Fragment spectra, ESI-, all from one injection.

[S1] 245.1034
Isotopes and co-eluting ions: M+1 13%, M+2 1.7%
- High (> 50 %): 87.009 [C3H3O3-], 245.103 [C11H17O6- precursor]
- Mid (10–50 %): 59.014 [C2H3O2-], 143.072 [C7H11O3-], 183.103 [C10H15O3- (loss of CH2O3)], 185.082 [C9H13O4- (loss of C2H4O2)], 201.113 [C10H17O4- (loss of CO2)]
- Low (≤ 10 %): 57.035 [C3H5O-], 73.029, 87.045, 97.066 [C6H9O-], 99.045 [C5H7O2-], 113.061, 125.061, 127.041, 167.072, 180.989, 187.097
ID: The ion is C11H17O6-. Retention time: 373 s. Collision energy 28.

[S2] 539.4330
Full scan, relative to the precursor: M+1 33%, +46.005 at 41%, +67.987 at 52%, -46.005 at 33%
- High (> 50 %): 59.014 [C2H3O2-], 73.029 [C3H5O2-], 283.265 [C18H35O2-]
- Mid (10–50 %): 57.035 [C3H5O-], 87.009 [C3H3O3-], 89.024 [C3H5O3-], 152.996, 255.233 [C16H31O2-], 279.232 [C18H31O2-], 381.339 [C24H45O3-], 423.388, 477.433 [C31H57O3- (loss of CH2O3)], 479.280, 479.412 [C30H55O4- (loss of C2H4O2)], 481.426 [C30H57O4- (loss of C2H2O2)], 495.442 [C31H59O4- (loss of CO2)], 505.430, 521.417
ID: The ion is C32H59O6-. Retention time: 381 s. Collision energy 28.

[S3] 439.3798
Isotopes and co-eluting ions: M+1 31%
- High (> 50 %): 439.381 [C27H51O4- precursor]
- Mid (10–50 %): 393.375 [C26H49O2- (loss of CH2O2)]
- Low (≤ 10 %): 57.035 [C3H5O-], 59.014 [C2H3O2-], 73.029 [C3H5O2-], 83.050 [C5H7O-], 109.843, 109.852, 183.066, 255.233 [C16H31O2-], 338.227, 353.309, 377.346, 379.325, 381.338 [C24H45O3- (loss of C3H6O)], 394.379, 395.355 [C25H47O3- (loss of C2H4O)], 421.373
ID: The ion is C27H51O4-. Retention time: 386 s. Collision energy 28.

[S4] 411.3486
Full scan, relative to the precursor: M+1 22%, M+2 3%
- High (> 50 %): 411.349 [C25H47O4- precursor]
- Mid (10–50 %): 255.233 [C16H31O2-], 393.339 [C25H45O3- (loss of H2O)]
- Low (≤ 10 %): 59.014 [C2H3O2-], 83.050, 87.009, 99.045, 111.046, 155.035, 256.236, 300.979, 349.349 [C24H45O- (loss of CH2O3)], 350.352, 394.342
ID: The ion is C25H47O4-. Retention time: 390 s. Collision energy 28.

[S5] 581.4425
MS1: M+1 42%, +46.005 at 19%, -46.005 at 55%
- High (> 50 %): 581.441 [C34H61O7- precursor]
- Mid (10–50 %): 57.035 [C3H5O-], 59.014 [C2H3O2-], 87.009 [C3H3O3-], 284.269, 381.338 [C24H45O3-]
- Low (≤ 10 %): 73.029 [C3H5O2-], 97.066 [C6H9O-], 99.045 [C5H7O2-], 113.061 [C6H9O2-], 283.264 [C18H35O2-], 300.962, 411.349 [C25H47O4-], 423.387, 481.312, 521.451, 537.454 [C33H61O5- (loss of CO2)], 563.458
ID: The ion is C34H61O7-. This ion alone may not settle the call. Retention time: 377 s. Collision energy 28.

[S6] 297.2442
- High (> 50 %): 297.244 [C18H33O3- precursor]
- Low (≤ 10 %): 57.035 [C3H5O-], 59.014 [C2H3O2-], 75.008 [C2H3O3-], 83.050 [C5H7O-], 87.009 [C3H3O3-], 97.066 [C6H9O-], 183.012, 209.118, 213.762, 251.238 [C17H31O- (loss of CH2O2)], 253.109, 253.145, 253.181 [C15H25O3- (loss of C3H8)], 253.216, 253.251, 269.250 [C17H33O2- (loss of CO)], 279.233 [C18H31O2- (loss of H2O)]
ID: The ion is C18H33O3-. Retention time: 393 s. Collision energy 28.

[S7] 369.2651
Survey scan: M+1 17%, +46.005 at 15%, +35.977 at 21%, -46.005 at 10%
- High (> 50 %): 113.025 [C5H5O3-], 255.233 [C16H31O2-]
- Mid (10–50 %): 85.029 [C4H5O2-], 351.293, 369.261
- Low (≤ 10 %): 57.035 [C3H5O-], 59.014 [C2H3O2-], 87.009 [C3H3O3-], 97.066, 114.028, 143.072, 256.235, 283.264 [C18H35O2- (loss of C3H2O3)], 300.955, 307.265, 307.301, 325.274 [C20H37O3- (loss of CO2)], 325.311
ID: The ion is C21H37O5-. Class: Fatty Acyls. Retention time: 385 s. Collision energy 28.

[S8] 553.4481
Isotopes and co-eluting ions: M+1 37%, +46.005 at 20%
- High (> 50 %): 553.448 [C33H61O6- precursor]
- Mid (10–50 %): 57.035 [C3H5O-], 59.014 [C2H3O2-], 99.045 [C5H7O2-], 381.338 [C24H45O3-], 495.404, 535.438 [C33H59O5- (loss of H2O)]
- Low (≤ 10 %): 61.988, 73.029, 87.009 [C3H3O3-], 113.061 [C6H9O2-], 129.056 [C6H9O3-], 173.045 [C7H9O5-], 212.847, 300.957, 395.351, 423.386 [C27H51O3-], 493.426 [C31H57O4- (loss of C2H4O2)]
ID: The ion is C33H61O6-. Retention time: 387 s. Collision energy 28.

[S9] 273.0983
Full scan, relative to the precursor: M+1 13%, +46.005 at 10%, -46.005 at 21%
- High (> 50 %): 59.014 [C2H3O2-], 87.009 [C3H3O3-], 213.077 [C10H13O5- (loss of C2H4O2)], 273.098 [C12H17O7- precursor]
- Mid (10–50 %): 57.035 [C3H5O-], 97.066 [C6H9O-], 113.061 [C6H9O2-], 169.087 [C9H13O3-], 185.082 [C9H13O4- (loss of C3H4O3)]
- Low (≤ 10 %): 73.029 [C3H5O2-], 99.045 [C5H7O2-], 101.025 [C4H5O3-], 125.061 [C7H9O2-], 125.098 [C8H13O-], 127.040 [C6H7O3-], 213.149, 231.088 [C10H15O6- (loss of C2H2O)], 255.124
ID: The ion is C12H17O7-. Retention time: 391 s. Collision energy 28.

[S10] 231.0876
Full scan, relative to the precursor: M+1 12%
- High (> 50 %): 231.088 [C10H15O6- precursor]
- Mid (10–50 %): 87.009 [C3H3O3-], 143.072 [C7H11O3- (loss of C3H4O3)], 157.931, 175.942, 187.942, 213.077 [C10H13O5- (loss of H2O)]
- Low (≤ 10 %): 57.035 [C3H5O-], 59.014 [C2H3O2-], 99.926, 100.934, 125.061 [C7H9O2-], 129.937, 142.945, 169.087 [C9H13O3- (loss of CH2O3)], 171.103, 186.934, 187.097 [C9H15O4- (loss of CO2)]
ID: The ion is C10H15O6-. Retention time: 383 s. Collision energy 28.

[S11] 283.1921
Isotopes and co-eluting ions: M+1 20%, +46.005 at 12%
- High (> 50 %): 283.192 [C16H27O4- precursor]
- Mid (10–50 %): 239.202 [C15H27O2- (loss of CO2)]
- Low (≤ 10 %): 57.035 [C3H5O-], 59.014 [C2H3O2-], 81.034 [C5H5O-], 83.050 [C5H7O-], 87.009 [C3H3O3-], 97.066 [C6H9O-], 98.001, 99.045 [C5H7O2-], 127.041 [C6H7O3-], 137.061 [C8H9O2-], 221.193, 239.093, 239.129 [C13H19O4- (loss of C3H8)], 239.166 [C14H23O3- (loss of C2H4O)], 240.207, 265.180
ID: C16H27O4-; most likely C16H28O4 as [M-H]-. No structure assigned. Retention time: 394 s. Collision energy 28.

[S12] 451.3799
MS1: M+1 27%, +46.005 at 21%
- High (> 50 %): 451.381 [C28H51O4- precursor]
- Mid (10–50 %): 59.014 [C2H3O2-], 407.396
- Low (≤ 10 %): 57.035 [C3H5O-], 73.029 [C3H5O2-], 78.959, 112.852, 140.012, 196.038, 255.233 [C16H31O2-], 300.975, 335.334, 361.167, 379.325, 389.382, 391.360 [C26H47O2- (loss of C2H4O2)], 409.370 [C26H49O3- (loss of C2H2O)], 433.370 [C28H49O3- (loss of H2O)]
ID: C28H51O4-; most likely C28H52O4 as [M-H]-. No structure assigned. Retention time: 378 s. Collision energy 28.

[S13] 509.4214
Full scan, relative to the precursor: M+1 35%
- High (> 50 %): 509.422 [C31H57O5- precursor]
- Mid (10–50 %): 447.422 [C30H55O2- (loss of CH2O3)], 491.412 [C31H55O4- (loss of H2O)]
- Low (≤ 10 %): 57.035 [C3H5O-], 59.014 [C2H3O2-], 73.029 [C3H5O2-], 87.009 [C3H3O3-], 97.066 [C6H9O-], 255.232, 284.267, 419.426 [C29H55O- (loss of C2H2O4)], 423.387, 435.387, 451.381 [C28H51O4- (loss of C3H6O)], 463.416 [C30H55O3- (loss of CH2O2)], 465.433 [C30H57O3- (loss of CO2)], 473.404, 492.414
ID: The ion is C31H57O5-. Retention time: 393 s. Collision energy 28.

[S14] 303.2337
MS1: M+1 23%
- High (> 50 %): 303.234 [C20H31O2- precursor]
- Low (≤ 10 %): 59.014 [C2H3O2-], 71.013, 83.050 [C5H7O-], 87.009, 177.093 [C11H13O2-], 205.196 [C15H25- (loss of C5H6O2)], 213.260, 259.243 [C19H31- (loss of CO2)], 285.222 [C20H29O- (loss of H2O)], 300.977
ID: The ion is C20H31O2-. Possibly formed in the source. Retention time: 388 s. Collision energy 28.

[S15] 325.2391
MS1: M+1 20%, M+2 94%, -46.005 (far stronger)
- High (> 50 %): 279.233 [C18H31O2- (loss of CH2O2)]
- Low (≤ 10 %): 280.237
ID: The ion is C19H33O4-. Retention time: 388 s. Collision energy 28.

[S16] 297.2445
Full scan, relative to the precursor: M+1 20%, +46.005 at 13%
- High (> 50 %): 297.244 [C18H33O3- precursor]
- Mid (10–50 %): 251.238 [C17H31O- (loss of CH2O2)]
- Low (≤ 10 %): 57.035 [C3H5O-], 59.014 [C2H3O2-], 73.029 [C3H5O2-], 87.009 [C3H3O3-], 97.066 [C6H9O-], 113.129, 212.917, 253.181 [C15H25O3- (loss of C3H8)], 253.216, 253.252, 279.233 [C18H31O2- (loss of H2O)]
ID: The ion is C18H33O3-. Retention time: 375 s. Collision energy 28.

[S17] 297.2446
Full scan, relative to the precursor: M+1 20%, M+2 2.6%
- High (> 50 %): 297.244 [C18H33O3- precursor]
- Mid (10–50 %): 253.254 [C17H33O- (loss of CO2)]
- Low (≤ 10 %): 59.014, 71.049 [C4H7O-], 83.050, 213.170, 225.223 [C15H29O- (loss of C3H4O2)], 251.238 [C17H31O- (loss of CH2O2)], 253.187, 253.285, 254.256, 279.200, 279.233 [C18H31O2- (loss of H2O)]
ID: The ion is C18H33O3-. Class: Fatty Acyls. Retention time: 384 s. Collision energy 28.

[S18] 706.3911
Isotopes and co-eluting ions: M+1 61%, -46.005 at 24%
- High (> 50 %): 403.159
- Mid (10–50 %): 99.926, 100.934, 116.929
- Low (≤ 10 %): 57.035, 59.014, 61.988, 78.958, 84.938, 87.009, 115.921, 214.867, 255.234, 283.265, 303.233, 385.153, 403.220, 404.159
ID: No confident match or formula. Retention time: 383 s. Collision energy 28.

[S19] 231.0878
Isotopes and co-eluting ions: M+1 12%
- High (> 50 %): 231.088 [C10H15O6- precursor]
- Mid (10–50 %): 87.009 [C3H3O3-], 143.072 [C7H11O3- (loss of C3H4O3)], 213.077 [C10H13O5- (loss of H2O)]
- Low (≤ 10 %): 57.035 [C3H5O-], 59.014 [C2H3O2-], 71.013 [C3H3O2-], 73.029 [C3H5O2-], 97.066 [C6H9O-], 125.061 [C7H9O2-], 125.097 [C8H13O-], 127.077 [C7H11O2-], 157.931, 169.088 [C9H13O3- (loss of CH2O3)], 171.103, 175.942, 187.096, 187.942
ID: The ion is C10H15O6-. Retention time: 395 s. Collision energy 28.

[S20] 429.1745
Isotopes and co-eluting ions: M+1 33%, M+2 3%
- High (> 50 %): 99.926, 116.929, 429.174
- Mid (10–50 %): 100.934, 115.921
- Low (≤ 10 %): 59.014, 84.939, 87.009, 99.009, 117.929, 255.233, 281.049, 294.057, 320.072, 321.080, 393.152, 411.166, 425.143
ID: Unassigned. Retention time: 384 s. Collision energy 28.

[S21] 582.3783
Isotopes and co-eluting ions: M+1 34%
- High (> 50 %): 297.281 [C19H37O2-], 522.357 [C26H53NO7P- (loss of C2H4O2)]
- Low (≤ 10 %): 59.014, 78.959, 224.070 [C7H15NO5P-], 242.081, 298.284, 523.363, 582.376 [C28H57NO9P- precursor]
ID: LPC 19:0, C27H56NO7P, [M+HCOO]-; lysophosphatidylcholine by its class-specific fragments. The spectrum gives chain length, not branching or attachment site. Retention time: 394 s. Collision energy 28.

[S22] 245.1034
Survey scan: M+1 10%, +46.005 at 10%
- High (> 50 %): 87.009 [C3H3O3-], 245.103 [C11H17O6- precursor]
- Mid (10–50 %): 59.014 [C2H3O2-], 143.072 [C7H11O3-], 183.103 [C10H15O3- (loss of CH2O3)], 185.082 [C9H13O4- (loss of C2H4O2)], 201.114 [C10H17O4- (loss of CO2)]
- Low (≤ 10 %): 57.035 [C3H5O-], 71.013, 72.993 [C2HO3-], 73.029 [C3H5O2-], 97.066 [C6H9O-], 99.045 [C5H7O2-], 113.061, 125.061, 127.040, 201.078, 227.092 [C11H15O5- (loss of H2O)]
ID: The ion is C11H17O6-. Retention time: 392 s. Collision energy 28.

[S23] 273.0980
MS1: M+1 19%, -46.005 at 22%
- High (> 50 %): 59.014 [C2H3O2-], 87.009 [C3H3O3-], 213.077 [C10H13O5- (loss of C2H4O2)], 273.098 [C12H17O7- precursor]
- Mid (10–50 %): 57.035 [C3H5O-], 97.066 [C6H9O-], 169.088 [C9H13O3-], 185.082 [C9H13O4- (loss of C3H4O3)]
- Low (≤ 10 %): 73.029 [C3H5O2-], 99.045 [C5H7O2-], 109.066 [C7H9O-], 113.061 [C6H9O2-], 125.061 [C7H9O2-], 125.097 [C8H13O-], 127.040 [C6H7O3-], 151.077 [C9H11O2-], 213.150, 231.087
ID: The ion is C12H17O7-. Retention time: 380 s. Collision energy 28.

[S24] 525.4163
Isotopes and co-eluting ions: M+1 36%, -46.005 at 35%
- High (> 50 %): 525.415 [C31H57O6- precursor]
- Mid (10–50 %): 423.386 [C27H51O3-], 435.385 [C28H51O3- (loss of C3H6O3)]
- Low (≤ 10 %): 57.035 [C3H5O-], 59.014 [C2H3O2-], 73.029 [C3H5O2-], 87.009 [C3H3O3-], 89.025 [C3H5O3-], 255.232, 300.964, 381.339 [C24H45O3-], 395.350, 439.377, 463.418 [C30H55O3- (loss of CH2O3)], 465.392, 479.406, 481.424, 507.400
ID: The ion is C31H57O6-. Retention time: 383 s. Collision energy 28.

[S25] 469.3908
- High (> 50 %): 469.390 [C28H53O5- precursor]
- Mid (10–50 %): 255.233 [C16H31O2-], 407.391 [C27H51O2- (loss of CH2O3)], 423.386 [C27H51O3- (loss of CH2O2)], 451.380 [C28H51O4- (loss of H2O)]
- Low (≤ 10 %): 57.035 [C3H5O-], 59.014 [C2H3O2-], 73.029 [C3H5O2-], 87.009 [C3H3O3-], 99.045 [C5H7O2-], 127.040 [C6H7O3-], 297.243 [C18H33O3-], 353.308 [C22H41O3-], 381.341, 395.354 [C25H47O3- (loss of C3H6O2)], 433.369 [C28H49O3- (loss of 2 H2O)], 435.383, 452.382
ID: The ion is C28H53O5-. Retention time: 393 s. Collision energy 28.

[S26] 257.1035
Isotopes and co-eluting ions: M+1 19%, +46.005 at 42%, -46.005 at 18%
- High (> 50 %): 87.009 [C3H3O3-], 153.092 [C9H13O2-], 257.103 [C12H17O6- precursor]
- Mid (10–50 %): 57.035 [C3H5O-], 59.014 [C2H3O2-], 73.029 [C3H5O2-], 83.050 [C5H7O-], 97.067 [C6H9O-], 137.061 [C8H9O2-], 155.072 [C8H11O3-], 195.140, 195.175, 197.081 [C10H13O4- (loss of C2H4O2)], 213.077 [C10H13O5- (loss of C2H4O)], 213.114 [C11H17O4- (loss of CO2)], 215.092 [C10H15O5- (loss of C2H2O)], 239.093 [C12H15O5- (loss of H2O)], 239.166
ID: The ion is C12H17O6-. Retention time: 376 s. Collision energy 28.

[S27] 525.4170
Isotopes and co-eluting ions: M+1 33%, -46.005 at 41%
- High (> 50 %): 525.416 [C31H57O6- precursor]
- Mid (10–50 %): 439.379 [C27H51O4- (loss of C4H6O2)]
- Low (≤ 10 %): 57.035 [C3H5O-], 59.014 [C2H3O2-], 61.988, 73.029 [C3H5O2-], 87.009 [C3H3O3-], 87.045 [C4H7O2-], 89.024 [C3H5O3-], 99.045 [C5H7O2-], 112.986, 255.234 [C16H31O2-], 300.947, 423.384 [C27H51O3-], 435.383, 463.415 [C30H55O3- (loss of CH2O3)], 479.410 [C30H55O4- (loss of CH2O2)], 507.401
ID: The ion is C31H57O6-. Retention time: 374 s. Collision energy 28.

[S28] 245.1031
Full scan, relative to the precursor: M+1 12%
- High (> 50 %): 87.009 [C3H3O3-], 245.103 [C11H17O6- precursor]
- Mid (10–50 %): 59.014 [C2H3O2-], 143.072 [C7H11O3-], 183.103 [C10H15O3- (loss of CH2O3)], 185.082 [C9H13O4- (loss of C2H4O2)], 201.114 [C10H17O4- (loss of CO2)]
- Low (≤ 10 %): 57.035 [C3H5O-], 73.029 [C3H5O2-], 75.008, 97.066 [C6H9O-], 99.045 [C5H7O2-], 113.061, 125.061, 139.077, 187.097, 201.077, 227.091
ID: The ion is C11H17O6-. Retention time: 382 s. Collision energy 28.

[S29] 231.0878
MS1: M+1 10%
- High (> 50 %): 231.088 [C10H15O6- precursor]
- Mid (10–50 %): 59.014 [C2H3O2-], 87.009 [C3H3O3-], 143.072 [C7H11O3- (loss of C3H4O3)], 187.942, 213.077 [C10H13O5- (loss of H2O)]
- Low (≤ 10 %): 57.035 [C3H5O-], 99.926, 125.061 [C7H9O2-], 127.077 [C7H11O2-], 129.936, 142.945, 157.932, 169.088 [C9H13O3- (loss of CH2O3)], 171.103, 175.942, 186.934, 187.098 [C9H15O4- (loss of CO2)]
ID: The ion is C10H15O6-. Retention time: 372 s. Collision energy 28.

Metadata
Organism: Mus musculus
Mass spectrometer: Thermo Q Exactive HF hybrid Orbitrap
Preparation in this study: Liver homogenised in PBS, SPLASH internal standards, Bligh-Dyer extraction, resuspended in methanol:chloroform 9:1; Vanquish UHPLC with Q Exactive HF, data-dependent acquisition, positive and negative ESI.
Material: liver
Medium: standard chow diet
Dataset: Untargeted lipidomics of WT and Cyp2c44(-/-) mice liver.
